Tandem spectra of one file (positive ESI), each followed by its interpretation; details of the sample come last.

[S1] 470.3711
470.371 (100) [precursor] 114.092 (17) [C6H12NO+] 227.176 (15) [C12H23N2O2+] 209.165 (12) [C12H21N2O+] 357.287 (11) [C18H37N4O3+] 244.202 (8) [C12H26N3O2+] 453.344 (8) [C24H45N4O4+ (loss of NH3)] 340.260 (6) [C18H34N3O3+] 100.112 (6) [C6H14N+] 210.150 (5) [C12H20NO2+] 322.250 (4) [C18H32N3O2+] 226.192 (4) [C12H24N3O+] 96.081 (4) [C6H10N+] 452.360 (4) [C24H46N5O3+ (loss of H2O)]
Annotation: Composition C24H48N5O4+; not identified further. (p = 0.99). Eluted at 205 s.

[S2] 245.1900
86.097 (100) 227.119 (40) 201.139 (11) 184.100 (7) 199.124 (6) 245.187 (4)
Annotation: Unknown. Eluted at 206 s.

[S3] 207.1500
190.123 (100) [C12H16NO+ (loss of NH3)] 117.055 (35) 105.070 (32) [C8H9+] 207.149 (9) [precursor] 122.097 (5) [C8H12N+ (loss of C4H7NO)] 175.126 (5)
Annotation: C12H19N2O+; most likely C12H18N2O as [M+H]+. No structure assigned. (p = 0.93). Eluted at 208 s.
Candidates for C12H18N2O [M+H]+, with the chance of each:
4-amino-N-(2-phenylethyl)butanamide, NCCCC(=O)NCCc1ccccc1 0.22
other 0.78

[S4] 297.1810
297.181 (100) [precursor] 282.157 (27) [C14H22N2O4+•] 223.144 (20) [C12H19N2O2+ (loss of C3H6O2)] 209.129 (16) [C11H17N2O2+ (loss of C4H8O2)] 267.134 (9) [C13H19N2O4+ (loss of C2H6)] 181.110 (3) [C10H15NO2+•] 224.152 (2) 195.126 (1) 208.121 (1) 221.105 (1) 120.081 (1) [C8H10N+]
Annotation: Tentative composition C15H25N2O4+. Another ion of the same compound would help confirm this. (p = 0.57). Eluted at 210 s.

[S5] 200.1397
200.140 (100) [precursor] 158.118 (13) [C8H16NO2+ (loss of CH2N2)] 86.035 (13) 98.097 (12) [C6H12N+] 123.081 (11) [C8H11O+ (loss of CH7N3O)] 81.070 (10) [C6H9+] 95.086 (10) [C7H11+] 182.129 (5) [C9H16N3O+ (loss of H2O)] 141.091 (4) [C8H13O2+ (loss of CH5N3)] 140.118 (3) [C7H14N3+ (loss of C2H4O2)] 183.113 (3) [C9H15N2O2+ (loss of NH3)] 182.047 (3) 88.040 (3) 123.092 (3) [C7H11N2+ (loss of C2H7NO2)]
Annotation: C9H18N3O2+; most likely C9H17N3O2 as [M+H]+. No structure assigned. (p = 0.94). Eluted at 210 s.

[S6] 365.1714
365.172 (100) [precursor] 315.134 (67) [C17H19N2O4+ (loss of CH6O2)] 347.161 (47) [C18H23N2O5+ (loss of H2O)] 333.145 (27) [C17H21N2O5+ (loss of CH4O)] 241.098 (21) 205.098 (18) [C11H13N2O2+] 107.049 (11) [C7H7O+] 347.122 (8) 86.097 (7) [C5H12N+] 196.081 (6) 333.107 (6) 138.055 (6) [C7H8NO2+] 121.029 (5) [C7H5O2+] 287.138 (5)
Annotation: Composition C18H25N2O6+; not identified further. (p = 0.92). Eluted at 211 s.

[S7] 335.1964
229.155 (100) [C11H21N2O3+] 107.049 (79) [C7H7O+] 116.071 (61) [C5H10NO2+] 86.097 (31) [C5H12N+] 335.200 (23) [precursor] 303.134 (8) 184.960 (8) 120.081 (5) [C8H10N+] 275.102 (5) 84.081 (4) [C5H10N+]
Annotation: C18H27N2O4+; most likely C18H26N2O4 as [M+H]+. No structure assigned. (p = 0.91). Eluted at 214 s.

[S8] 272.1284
120.081 (100) [C8H10N+ phenylalanine immonium] 107.049 (89) [C7H7O+ from *Cc1ccccc1O] 166.086 (85) [C9H12NO2+ from *NC(Cc1ccccc1)C(=O)O]
Annotation: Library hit: O=C(O)C(Cc1ccccc1)NCc1ccccc1O; C16H17NO3; [M+H]+. Eluted at 216 s.

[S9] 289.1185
271.108 (100) [C15H15N2O3+ (loss of H2O)] 289.119 (44) [precursor] 257.129 (31)
Annotation: Composition C15H17N2O4+; not identified further. (p = 1.00). Eluted at 217 s.

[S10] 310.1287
134.036 (100) [C8H6O2+•] 116.071 (80) [C5H10NO2+] 177.055 (12) [C10H9O3+] 167.071 (11) [C9H11O3+] 152.057 (10) 310.131 (8) [precursor] 134.081 (8) [C5H12NO3+] 88.076 (6) [C4H10NO+] 88.040 (6) [C3H6NO2+] 149.060 (5) [C9H9O2+] 121.065 (5) [C8H9O+] 107.049 (5) [C7H7O+]
Annotation: C15H20NO6+; most likely C15H19NO6 as [M+H]+. No structure assigned. (p = 0.92). Eluted at 218 s.

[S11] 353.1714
164.071 (100) [C9H10NO2+] 152.071 (83) [C8H10NO2+] 353.172 (76) [precursor] 198.076 (42) [C9H12NO4+] 303.133 (41) 321.140 (34) 196.097 (29) [C10H14NO3+] 317.150 (28) [C17H21N2O4+ (loss of 2 H2O)] 335.161 (24) [C17H23N2O5+ (loss of H2O)] 115.039 (24) [C5H7O3+] 150.055 (20) [C8H8NO2+] 136.076 (17) [C8H10NO+] 304.117 (15) 170.081 (15) [C8H12NO3+]
Annotation: Tentative composition C17H25N2O6+. (p = 0.80). Eluted at 219 s.

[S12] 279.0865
157.065 (100) [C11H9O+] 185.060 (70) [C12H9O2+ (loss of C2H6O4)] 167.034 (58) [C8H7O4+] 229.050 (37) [C13H9O4+ (loss of CH6O2)] 107.049 (29) [C7H7O+] 125.024 (18) [C6H5O3+] 203.070 (18) [C12H11O3+ (loss of C2H4O3)] 219.065 (17) [C12H11O4+ (loss of C2H4O2)] 201.055 (16) [C12H9O3+ (loss of C2H6O3)] 247.108 (15) 95.049 (14) [C6H7O+] 139.039 (12) [C7H7O3+] 279.089 (11) [precursor] 205.098 (11)
Annotation: C14H15O6+; most likely C14H14O6 as [M+H]+. No structure assigned. (p = 0.84). Eluted at 220 s.

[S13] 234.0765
162.055 (100) [C9H8NO2+ (loss of C3H4O2)] 234.076 (84) [precursor] 216.066 (4) [C12H10NO3+ (loss of H2O)]
Annotation: Composition C12H12NO4+; not identified further. (p = 0.99). Eluted at 221 s.

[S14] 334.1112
107.049 (100) [C7H7O+] 122.027 (64) [C3H8NO2S+] 228.069 (13) [C10H14NO3S+]
Annotation: C17H20NO4S+; most likely C17H19NO4S as [M+H]+. No structure assigned. Likely class: Carboxylic acids and derivatives. (p = 0.99). Eluted at 221 s.

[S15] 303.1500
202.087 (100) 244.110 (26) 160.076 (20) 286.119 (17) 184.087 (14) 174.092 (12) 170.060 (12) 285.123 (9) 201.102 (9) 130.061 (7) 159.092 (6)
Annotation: Unassigned. Eluted at 224 s.

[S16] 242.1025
210.076 (100) [C10H12NO4+ (loss of CH4O)] 182.081 (23) [C9H12NO3+ (loss of C2H4O2)] 192.066 (22) [C10H10NO3+ (loss of CH6O2)] 242.101 (8) [precursor] 168.066 (8) [C8H10NO3+ (loss of C3H6O2)] 164.071 (8) [C9H10NO2+ (loss of C2H6O3)] 136.076 (6) [C8H10NO+] 150.055 (5) [C8H8NO2+ (loss of C3H8O3)]
Annotation: C11H16NO5+; most likely C11H15NO5 as [M+H]+. No structure assigned. (p = 0.89). Eluted at 228 s.

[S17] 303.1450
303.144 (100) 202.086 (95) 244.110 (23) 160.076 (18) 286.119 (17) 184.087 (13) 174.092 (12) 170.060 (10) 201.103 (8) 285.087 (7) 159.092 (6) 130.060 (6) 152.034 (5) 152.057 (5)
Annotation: Unknown. Eluted at 230 s.

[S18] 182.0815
136.076 (100) [C8H10NO+ (loss of CH2O2)] 154.087 (89) [C8H12NO2+ (loss of CO)] 182.081 (66) [precursor] 122.060 (54) [C7H8NO+ (loss of C2H4O2)] 108.081 (29) [C7H10N+ (loss of C2H2O3)] 164.071 (21) [C9H10NO2+ (loss of H2O)] 94.065 (7) [C6H8N+ (loss of C3H4O3)]
Annotation: Composition C9H12NO3+; not identified further. (p = 0.99). Eluted at 233 s.

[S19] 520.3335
89.060 (100) [C4H9O2+] 133.086 (72) [C6H13O3+] 86.097 (34) 177.113 (19) [C8H17O4+] 84.081 (17) 237.011 (14) 87.044 (13) [C4H7O2+] 116.071 (11) 84.045 (11) 503.307 (10) [C22H47O12+ (loss of NH3)] 107.049 (10) [C7H7O+] 230.049 (10) 129.102 (5) 120.081 (5)
Annotation: Composition C22H50NO12+; not identified further. Likely class: Organooxygen compounds. (p = 0.96). Eluted at 235 s.

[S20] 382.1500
332.113 (100) [C17H18NO6+ (loss of CH6O2)] 231.102 (34) [C14H15O3+] 189.091 (20) [C12H13O2+] 304.118 (17) [C16H18NO5+ (loss of C2H6O3)] 350.122 (15) 364.139 (11) [C18H22NO7+ (loss of H2O)] 86.097 (8) [C5H12N+] 203.107 (7) [C13H15O2+] 290.103 (5) [C15H16NO5+ (loss of C3H8O3)] 382.151 (4) [precursor] 107.049 (4) [C7H7O+]
Annotation: Composition C18H24NO8+; not identified further. (p = 0.99). Eluted at 238 s.

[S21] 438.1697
194.081 (100) [C10H12NO3+] 438.170 (33) [precursor] 136.076 (18) [C8H10NO+] 317.150 (17) [C17H21N2O4+] 148.076 (16) [C9H10NO+] 166.087 (15) [C9H12NO2+] 392.165 (8) [C19H26N3O4S+ (loss of CH2O2)] 285.124 (8) [C16H17N2O3+] 289.155 (8) [C16H21N2O3+] 243.113 (7) [C14H15N2O2+] 299.139 (6) [C17H19N2O3+] 271.145 (6) [C16H19N2O2+] 124.076 (5) [C7H10NO+]
Annotation: C20H28N3O6S+; most likely C20H27N3O6S as [M+H]+. No structure assigned. (p = 0.86). Eluted at 240 s.

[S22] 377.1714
345.145 (100) [C18H21N2O5+ (loss of CH4O)] 377.173 (65) [precursor] 317.150 (63) [C17H21N2O4+ (loss of C2H4O2)] 345.182 (29) 314.126 (17) [C17H18N2O4+•] 313.117 (6) 285.123 (5) [C16H17N2O3+ (loss of C3H8O3)] 317.114 (5) [C16H17N2O5+ (loss of C3H8O)] 281.092 (5) [C16H13N2O3+ (loss of C3H12O3)] 257.129 (5) [C15H17N2O2+] 243.113 (4) [C14H15N2O2+]
Annotation: C19H25N2O6+; most likely C19H24N2O6 as [M+H]+. No structure assigned. (p = 0.94). Eluted at 240 s.

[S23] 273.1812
114.091 (100) [C6H12NO+] 256.155 (88) [C13H22NO4+ (loss of NH3)] 224.129 (81) [C12H18NO3+ (loss of CH7NO)] 96.081 (55) [C6H10N+] 206.118 (52) [C12H16NO2+ (loss of CH9NO2)] 129.091 (42) [C7H13O2+] 228.160 (42) [C12H22NO3+ (loss of CH3NO)] 273.181 (19) [precursor] 128.071 (19) [C6H10NO2+] 178.123 (15) [C11H16NO+ (loss of C2H9NO3)] 146.118 (15) [C7H16NO2+] 100.076 (12) [C5H10NO+] 111.044 (10) [C6H7O2+] 180.138 (9) [C11H18NO+ (loss of C2H7NO3)]
Annotation: C13H25N2O4+; most likely C13H24N2O4 as [M+H]+. No structure assigned. Likely class: Fatty Acyls. (p = 0.97). Eluted at 248 s.
Candidates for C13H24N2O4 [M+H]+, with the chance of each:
COC(=O)CCCCCNC(=O)CCCCC(N)=O (in silico) 0.19
other 0.81

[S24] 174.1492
139.112 (100) [C9H15O+ (loss of H2O + NH3)] 100.112 (90) [C6H14N+ (loss of C3H6O2)] 121.101 (63) [C9H13+ (loss of 2 H2O + NH3)] 118.065 (62) 146.060 (62) 97.101 (57) [C7H13+ (loss of C2H7NO2)] 81.070 (45) [C6H9+ (loss of C3H11NO2)] 93.070 (37) [C7H9+ (loss of C2H11NO2)] 97.065 (27) [C6H9O+ (loss of C3H11NO)] 95.086 (25) [C7H11+ (loss of C2H9NO2)] 156.139 (24) [C9H18NO+ (loss of H2O)] 111.117 (19) [C8H15+ (loss of CH5NO2)] 100.076 (16) [C5H10NO+ (loss of C4H10O)] 174.149 (15) [precursor]
Annotation: C9H20NO2+; most likely C9H19NO2 as [M+H]+. No structure assigned. (p = 0.88). Eluted at 248 s.

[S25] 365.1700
333.145 (100) [C17H21N2O5+ (loss of CH4O)] 365.171 (75) [precursor] 315.133 (30) [C17H19N2O4+ (loss of CH6O2)] 347.161 (17) [C18H23N2O5+ (loss of H2O)] 329.149 (14) [C18H21N2O4+ (loss of 2 H2O)] 241.098 (13) 333.110 (6) 259.108 (5) [C14H15N2O3+] 287.138 (5) 283.107 (4) [C16H15N2O3+ (loss of C2H10O3)] 255.113 (4) [C15H15N2O2+] 242.105 (4)
Annotation: Composition C18H25N2O6+; not identified further. (p = 0.91). Eluted at 249 s.

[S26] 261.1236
261.124 (100) [precursor] 243.113 (29) [C14H15N2O2+ (loss of H2O)] 215.118 (22) [C13H15N2O+ (loss of CH2O2)] 215.071 (12) [C13H11O3+ (loss of CH6N2)] 243.066 (4) 229.133 (4) 145.065 (3) [C10H9O+] 187.076 (3) [C12H11O2+ (loss of C2H6N2O)] 107.049 (2) [C7H7O+] 169.065 (2) [C12H9O+ (loss of C2H8N2O2)] 197.060 (2) [C13H9O2+ (loss of CH8N2O)] 159.081 (2) [C11H11O+] 200.094 (2) 173.060 (2) [C11H9O2+ (loss of C3H8N2O)]
Annotation: C14H17N2O3+; most likely C14H16N2O3 as [M+H]+. No structure assigned. (p = 0.91). Eluted at 250 s.

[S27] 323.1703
217.107 (100) [C10H17O5+] 173.081 (56) [C8H13O4+] 155.070 (46) [C8H11O3+] 111.044 (29) [C6H7O2+] 288.152 (15) 291.133 (12) 273.149 (8) 107.049 (8) [C7H7O+] 199.096 (7) 129.055 (7) [C6H9O3+] 305.147 (7) 261.133 (7) [C12H21O6+ (loss of C2H6O2)] 86.097 (7) 212.100 (6)
Annotation: Composition C14H27O8+; not identified further. (p = 1.00). Eluted at 251 s.

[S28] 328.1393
243.065 (100) [C14H11O4+ (loss of CH11NO3)] 107.049 (98) [C7H7O+] 215.070 (91) [C13H11O3+] 261.076 (85) [C14H13O5+ (loss of CH9NO2)] 161.060 (60) [C10H9O2+] 185.045 (37) [C8H9O5+] 187.075 (23) [C12H11O2+] 133.065 (21) [C9H9O+] 197.060 (17) [C13H9O2+] 201.055 (16) [C12H9O3+] 125.023 (16) [C6H5O3+] 173.060 (11) [C11H9O2+] 219.065 (11) [C12H11O4+] 145.065 (9) [C10H9O+]
Annotation: C15H22NO7+; most likely C15H18O7 as [M+NH4]+. No structure assigned. (p = 1.00). Eluted at 252 s.

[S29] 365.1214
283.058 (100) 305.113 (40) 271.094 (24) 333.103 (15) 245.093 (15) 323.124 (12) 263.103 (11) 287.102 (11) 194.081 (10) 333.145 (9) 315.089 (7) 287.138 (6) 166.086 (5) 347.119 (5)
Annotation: Unassigned. Eluted at 253 s.

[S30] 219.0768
219.077 (100) [precursor] 147.055 (42) [C8H7N2O+ (loss of C3H4O2)] 107.049 (14) [C7H7O+] 169.040 (8) 145.065 (6) [C10H9O+ (loss of CH2N2O2)] 159.081 (6) 145.101 (5) 173.096 (4) 137.060 (4) [C8H9O2+ (loss of C3H2N2O)] 151.075 (3) [C9H11O2+ (loss of C2N2O)] 159.045 (3) [C10H7O2+ (loss of CH4N2O)] 159.117 (3) 173.059 (3) 101.060 (3)
Annotation: Tentative composition C11H11N2O3+. (p = 0.81). Eluted at 253 s.

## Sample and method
Source given for the study: environmental samples
Acquired on: Q Exactive
Material: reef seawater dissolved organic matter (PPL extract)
Extract: solid-phase extraction (PPL)
Setting: coral reef, Moorea
Study: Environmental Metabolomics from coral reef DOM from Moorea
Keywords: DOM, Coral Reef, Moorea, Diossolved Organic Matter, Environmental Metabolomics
